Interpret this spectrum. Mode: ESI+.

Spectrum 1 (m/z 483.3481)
107.0850 <15.5>(C8H11+)  109.1009 <10.8>(C8H13+)  111.0806 <12.8>(C7H11O+)  119.0859 <25.4>(C9H11+)  121.1014 <56.3>  135.1168 <17.5>  145.1009 <12.0>(C11H13+)  147.1157 <11.9>  149.0951 <10.9>  161.1322 <9.0>  163.1119 <35.2>(C11H15O+)  177.1637 <48.1>(C13H21+)  187.1479 <27.9>(C14H19+)  205.1592 <57.0>(C14H21O+)  315.1951 <16.3>(C20H27O3+)  357.2400 <10.3>  385.2734 <15.0>(C25H37O3+ (C6H10O lost))  405.2832 <10.9>(C28H37O2+ (C3H10O2 lost))  423.2916 <13.7>(C28H39O3+ (C3H8O lost))  441.2990 <9.6>(C28H41O4+ (C3H6 lost))  465.3345 <12.6>  483.3459 <100.0>(precursor)
Assignment: Ion formula C31H47O4+; adduct and structure open. (p = 0.99). Observed at 545 s.

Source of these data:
Source given for the study: eudicotyledons
MS platform: Maxis II q-TOF
Preparation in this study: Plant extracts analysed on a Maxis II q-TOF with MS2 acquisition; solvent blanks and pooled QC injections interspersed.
Dataset: Various plant parts
